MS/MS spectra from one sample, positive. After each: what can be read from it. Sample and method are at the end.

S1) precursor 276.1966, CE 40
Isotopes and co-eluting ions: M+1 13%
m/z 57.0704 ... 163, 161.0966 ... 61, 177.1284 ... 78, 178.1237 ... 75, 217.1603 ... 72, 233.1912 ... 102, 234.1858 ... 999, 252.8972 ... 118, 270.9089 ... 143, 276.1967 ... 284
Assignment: Composition C17H26NO2+; not identified further. tR 17.1 min.
Fragment ions: m/z 57.0704 C4H9+ | m/z 161.0966 C11H13O+ | m/z 177.1284 C12H17O+ (C5H9NO lost) | m/z 178.1237 C11H16NO+ (C6H10O lost) | m/z 233.1912 C16H25O+ (HNCO lost) | m/z 234.1858 C15H24NO+ (C2H2O lost) | m/z 276.1967 C17H26NO2+ precursor
Ranked candidates for C17H25NO2 [M+H]+: CC(C)(C)c1cc(C2CC(=O)N2)cc(C(C)(C)C)c1O (in silico) (10%) | 3-(3,5-ditert-butyl-2-hydroxyphenyl)prop-2-enamide, CC(C)(C)c1cc(C=CC(N)=O)c(O)c(C(C)(C)C)c1 (3%) | other (87%)

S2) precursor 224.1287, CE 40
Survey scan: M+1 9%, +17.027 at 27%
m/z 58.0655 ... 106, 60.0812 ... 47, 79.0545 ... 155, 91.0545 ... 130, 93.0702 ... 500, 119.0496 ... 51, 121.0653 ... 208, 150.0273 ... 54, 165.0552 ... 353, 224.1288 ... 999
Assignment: Composition C12H18NO3+; not identified further. tR 17.2 min.
Fragment ions: m/z 58.0655 C3H8N+ | m/z 60.0812 C3H10N+ | m/z 79.0545 C6H7+ | m/z 91.0545 C7H7+ | m/z 93.0702 C7H9+ | m/z 119.0496 C8H7O+ | m/z 121.0653 C8H9O+ | m/z 165.0552 C9H9O3+ (C3H9N lost) | m/z 224.1288 C12H18NO3+ precursor
Ranked candidates for C12H18NO3 [M]+: tyrosine betaine, C[N+](C)(C)C(Cc1ccc(O)cc1)C(=O)O (10%) | C[N+](C)(C)CC(OC(=O)O)c1ccccc1 (in silico) (5%) | other (85%)

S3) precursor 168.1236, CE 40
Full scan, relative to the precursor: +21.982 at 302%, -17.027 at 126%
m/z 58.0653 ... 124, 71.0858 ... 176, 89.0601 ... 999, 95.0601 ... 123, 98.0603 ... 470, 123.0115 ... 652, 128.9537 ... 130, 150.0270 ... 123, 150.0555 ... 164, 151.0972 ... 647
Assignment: Composition C6H18NO4+; not identified further. Likely class: Organooxygen compounds. tR 17.2 min.
Fragment ions: m/z 71.0858 C5H11+ (CH7NO4 lost) | m/z 89.0601 C4H9O2+ (C2H9NO2 lost) | m/z 151.0972 C6H15O4+ (NH3 lost)

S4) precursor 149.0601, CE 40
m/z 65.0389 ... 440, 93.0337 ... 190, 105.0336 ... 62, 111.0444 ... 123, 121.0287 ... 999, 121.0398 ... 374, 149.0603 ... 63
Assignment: Composition C9H9O2+; not identified further. tR 17.2 min.
Fragment ions: m/z 65.0389 C5H5+ (C4H4O2 lost) | m/z 93.0337 C6H5O+ (C3H4O lost) | m/z 105.0336 C7H5O+ (C2H4O lost) | m/z 111.0444 C6H7O2+ (C3H2 lost) | m/z 121.0287 C7H5O2+ (C2H4 lost) | m/z 149.0603 C9H9O2+ precursor
Ranked candidates for C9H10O3 [M+H-H2O]+: Ethyl salicylate, CCOC(=O)c1ccccc1O (23%) | 2-Ethoxybenzoic acid, CCOc1ccccc1C(=O)O (3%) | other (74%)

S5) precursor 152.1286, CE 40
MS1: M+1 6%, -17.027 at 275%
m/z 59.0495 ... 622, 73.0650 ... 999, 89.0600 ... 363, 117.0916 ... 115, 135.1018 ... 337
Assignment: Likely formula C6H14O3 ([M+NH4]+, ion C6H18NO3+). Likely class: Organooxygen compounds. tR 17.2 min.
Fragment ions: m/z 59.0495 C3H7O+ (C3H11NO2 lost) | m/z 73.0650 C4H9O+ (C2H9NO2 lost) | m/z 89.0600 C4H9O2+ (C2H9NO lost) | m/z 117.0916 C6H13O2+ (H2O + NH3 lost) | m/z 135.1018 C6H15O3+ (NH3 lost)
Ranked candidates for C6H14O3 [M+NH4]+: 2-(2-Ethoxyethoxy)ethanol, CCOCCOCCO (60%) | other (40%)

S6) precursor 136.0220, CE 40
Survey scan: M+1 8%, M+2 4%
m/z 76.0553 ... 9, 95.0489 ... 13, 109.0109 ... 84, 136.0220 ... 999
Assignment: Composition C7H6NS+; not identified further. tR 17.1 min.
Fragment ions: m/z 109.0109 C6H5S+ (HCN lost) | m/z 136.0220 C7H6NS+ precursor

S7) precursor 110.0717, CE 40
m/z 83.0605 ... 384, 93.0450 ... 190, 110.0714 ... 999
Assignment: Likely formula C5H7N3 ([M+H]+, ion C5H8N3+). tR 17.2 min.
Fragment ions: m/z 83.0605 C4H7N2+ (HCN lost) | m/z 93.0450 C5H5N2+ (NH3 lost) | m/z 110.0714 C5H8N3+ precursor

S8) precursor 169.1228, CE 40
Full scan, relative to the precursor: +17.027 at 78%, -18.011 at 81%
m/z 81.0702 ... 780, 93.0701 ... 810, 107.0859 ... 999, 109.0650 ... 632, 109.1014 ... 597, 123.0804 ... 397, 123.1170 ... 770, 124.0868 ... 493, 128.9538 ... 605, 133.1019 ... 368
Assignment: Likely formula C10H16O2 ([M+H]+, ion C10H17O2+). tR 17.2 min.
Fragment ions: m/z 81.0702 C6H9+ (C4H8O2 lost) | m/z 93.0701 C7H9+ (C3H8O2 lost) | m/z 107.0859 C8H11+ (C2H6O2 lost) | m/z 109.0650 C7H9O+ (C3H8O lost) | m/z 109.1014 C8H13+ (C2H4O2 lost) | m/z 123.0804 C8H11O+ (C2H6O lost) | m/z 123.1170 C9H15+ (CH2O2 lost) | m/z 133.1019 C10H13+ (2 H2O lost)

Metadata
Mass spectrometer: Thermo Q Exactive HF-X Orbitrap
Method: positive ion data-dependent MS/MS
Run type: pooled QC
This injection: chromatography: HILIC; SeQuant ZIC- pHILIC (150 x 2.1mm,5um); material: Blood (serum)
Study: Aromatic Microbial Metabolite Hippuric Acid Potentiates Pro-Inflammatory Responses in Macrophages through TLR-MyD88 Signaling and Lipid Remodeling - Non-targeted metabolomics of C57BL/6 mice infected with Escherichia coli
